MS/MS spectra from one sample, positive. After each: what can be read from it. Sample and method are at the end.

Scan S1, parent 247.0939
strong (>30%): 136.0616 [C5H6N5+]
weak (<5%): 56.0493 247.0936 [precursor]
Composition C10H11N6O2+; not identified further. Retention 12 s. CE 35.
Structure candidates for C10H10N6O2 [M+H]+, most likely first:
- Nc1ncnc2c1ncn2C1CCC(=O)NC1=O (in silico): 0.09
- O=C1CCC(C(=O)Nc2ncnc3nc[nH]c23)N1 (in silico): 0.06
- not listed: 0.85

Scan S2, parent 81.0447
strong (>30%): 40.0180 [C2H2N+ loss of C2H3N] 54.0336 [C3H4N+ loss of HCN] 79.0541
medium (5-30%): 41.0385 [C3H5+ loss of CN2] 41.9805 51.9558 53.0384 55.9626 74.0714
Composition C4H5N2+; not identified further. Retention 13 s. CE 35.

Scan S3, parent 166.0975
strong (>30%): 124.0866 [C6H10N3+ loss of C2H2O]
medium (5-30%): 42.0337 [C2H4N+] 83.0601 [C4H7N2+ loss of C4H5NO] 83.9296 125.0706 [C6H9N2O+ loss of C2H3N] 125.1070 142.9666 166.0970 [precursor]
weak (<5%): 84.0442 85.9453 101.9399 107.0602 119.9507 120.0195
C8H12N3O+; most likely C8H11N3O as [M+H]+. No structure assigned. Likely class: Organonitrogen compounds. Retention 13 s. CE 35.

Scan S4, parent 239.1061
strong (>30%): 45.0334 [C2H5O+] 70.0649 [C4H8N+] 88.0755 [C4H10NO+] 89.0595 131.1176 [C6H15N2O+] 239.1056 [precursor]
medium (5-30%): 84.0805 [C5H10N+] 97.0759 [C5H9N2+] 99.0916 [C5H11N2+] 112.0993 123.0803 128.0941 133.0857 152.0375 [C4H10NO3S+ loss of C4H9NO]
Tentative: 4-(2-Hydroxyethyl)-1-piperazineethanesulfonic acid (C8H18N2O4S, [M+H]+), O=S(=O)(O)CCN1CCN(CCO)CC1, or a close isomer. Class: Diazinanes. Retention 13 s. CE 35.

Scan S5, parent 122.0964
strong (>30%): 122.0961 [precursor]
medium (5-30%): 79.0540 [C6H7+ loss of C2H5N]
weak (<5%): 41.0385 [C3H5+ loss of C5H7N] 42.0337 [C2H4N+ loss of C6H8] 53.0384 [C4H5+ loss of C4H7N] 55.0541 [C4H7+ loss of C4H5N] 65.0384 [C5H5+ loss of C3H7N] 66.0462 67.0540 81.0696 [C6H9+ loss of C2H3N] 94.0649 [C6H8N+ loss of C2H4] 95.0489 106.0648 [C7H8N+ loss of CH4] 107.0727 [C7H9N+•]
C8H12N+; most likely C8H11N as [M+H]+. No structure assigned. Likely class: Pyridines and derivatives. Retention 14 s. CE 35.
Structure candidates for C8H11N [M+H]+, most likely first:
- 2,4,6-Trimethylpyridine, Cc1cc(C)nc(C)c1: 0.28
- 2,3,6-trimethylpyridine, Cc1ccc(C)c(C)n1: 0.15
- not listed: 0.57

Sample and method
Organism or sample type: Homo sapiens
Instrument: Thermo Orbitrap Fusion Lumos Tribrid
Sample: treatment: rapamycin (mTOR inhibitor); method: HILIC positive mode; health: leukemia, short-term responder to CD19 CAR T therapy; material: CAR-T cells
Dataset: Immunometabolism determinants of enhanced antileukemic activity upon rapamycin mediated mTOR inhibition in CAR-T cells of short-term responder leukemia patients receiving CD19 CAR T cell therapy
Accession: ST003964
